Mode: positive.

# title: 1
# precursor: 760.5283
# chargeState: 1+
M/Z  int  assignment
87.0447  721  C4H7O2+
99.0814  166  C6H11O+
115.0757  180  C6H11O2+
117.0908  301  C6H13O2+
157.1219  306  C9H17O2+
175.1339  238  C9H19O3+
184.0737  999  C5H15NO4P+
200.1229  175
203.1289  178  C10H19O4+
233.1782  128
319.2138  130
341.1927  157
359.2057  140
417.2479  337
445.2336  270  C22H38O7P+
475.2873  301  C24H44O7P+
533.3298  239
591.3709  151
Result: ether phosphatidylcholine; PC O-36:8; C44H74NO7P; [M+H]+. RT = 587 s

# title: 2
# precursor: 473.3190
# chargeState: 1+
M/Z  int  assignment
249.0670  173  C13H14O3P+
250.0699  35
305.1312  474  C17H22O3P+ (loss of C12H24)
306.1320  80
361.1932  999  C21H30O3P+ (loss of C8H16)
362.1978  226
417.2548  213  C25H38O3P+ (loss of C4H8)
418.2583  52
473.3215  58  C29H46O3P+ (precursor)
Result: Likely formula C29H45O3P ([M+H]+, ion C29H46O3P+). Likely class: Benzene and substituted derivatives. (p = 0.94). RT = 559 s.
Ranked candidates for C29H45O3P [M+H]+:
CC(C)(C)c1ccc(OP(C)(=O)Oc2ccc(C(C)(C)C)cc2C(C)(C)C)c(C(C)(C)C)c1 (0.25)
bis(2,4-ditert-butylphenyl) methyl phosphite, COP(Oc1ccc(C(C)(C)C)cc1C(C)(C)C)Oc1ccc(C(C)(C)C)cc1C(C)(C)C (0.14)
Cc1cc(C(C)(C)C)c(OP(O)Oc2ccc(C(C)(C)C)cc2C(C)(C)C)c(C(C)(C)C)c1 (0.11)
none of these (0.50)

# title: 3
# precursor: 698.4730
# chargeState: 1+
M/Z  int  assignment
87.0442  18  C4H7O2+
89.0608  20
115.0760  96  C6H11O2+
117.0915  21  C6H13O2+
157.1219  19  C9H17O2+
175.1339  36  C9H19O3+
184.0728  91  C5H15NO4P+
185.1174  22  C10H17O3+
311.1830  29
387.2402  22
389.2463  19  C20H38O5P+
445.2780  30
447.2944  25
505.3347  25  C26H50O7P+ (loss of C12H19NO)
563.3807  25
621.4146  25
696.4586  21
698.4736  999  C38H69NO8P+ (precursor)
Result: PC 30:4, C38H68NO8P, [M+H]+; phosphatidylcholine by its class-specific fragments. Only the total of carbons and double bonds is known. RT = 550 s

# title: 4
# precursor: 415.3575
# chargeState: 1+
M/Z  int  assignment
81.0701  45  C6H9+
95.0852  87  C7H11+
109.1028  50  C8H13+
135.1174  58  C10H15+
147.1182  71  C11H15+
159.1150  88
163.1124  61  C11H15O+
173.1333  92  C13H17+
175.1110  117  C12H15O+
229.1636  56
253.1924  51
271.2091  45  C19H27O+ (loss of C9H20O)
379.3379  85  C28H43+ (loss of 2 H2O)
380.3418  59
397.3441  257  C28H45O+ (loss of H2O)
398.3504  58
413.3300  47
415.3582  999  C28H47O2+ (precursor)
Result: Likely formula C28H46O2 ([M+H]+, ion C28H47O2+). (p = 0.82). RT = 551 s.
Ranked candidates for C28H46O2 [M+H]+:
CC(C)C(C)CCC(C)C1CCC2C3C(C=O)=C4CC(O)CCC4(C)C3CCC12C (0.30)
CCC(CCCC1CCC2C3C(=O)C=C4CC(O)CCC4(C)C3CCC12C)C(C)C (0.12)
7-Ketocampesterol, CC(C)C(C)CCC(C)C1CCC2C3C(=O)C=C4CC(O)CCC4(C)C3CCC12C (0.11)
CC(CCCC(C)(C)C)C1CCC2C3C(=O)C=C4CC(O)CCC4(C)C3CCC12C (0.08)
none of these (0.39)

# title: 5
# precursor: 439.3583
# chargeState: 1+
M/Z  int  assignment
95.0880  25
121.1028  27  C9H13+
123.1170  47  C9H15+
133.1012  25  C10H13+
135.1178  49  C10H15+
137.1334  28  C10H17+
147.1190  27  C11H15+
149.0964  76  C10H13O+
149.1345  28  C11H17+
175.1497  24  C13H19+
205.1593  30  C14H21O+
215.1785  29  C16H23+
233.1557  36  C15H21O2+
233.1929  25  C16H25O+
287.2379  56  C20H31O+ (loss of C10H16O)
301.2210  42
421.3541  26
439.3600  999  C30H47O2+ (precursor)
Result: Likely formula C30H46O2 ([M+H]+, ion C30H47O2+). (p = 0.79). RT = 548 s

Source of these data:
Sample origin: Homo sapiens
Mass spectrometer: maXis
Preparation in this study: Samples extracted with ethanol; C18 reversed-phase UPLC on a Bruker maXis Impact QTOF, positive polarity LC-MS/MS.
Clinical group: healthy late preterm infant
Material: oral cavity swab
Method: C18 RP-UPLC maXis Impact positive mode
Keywords: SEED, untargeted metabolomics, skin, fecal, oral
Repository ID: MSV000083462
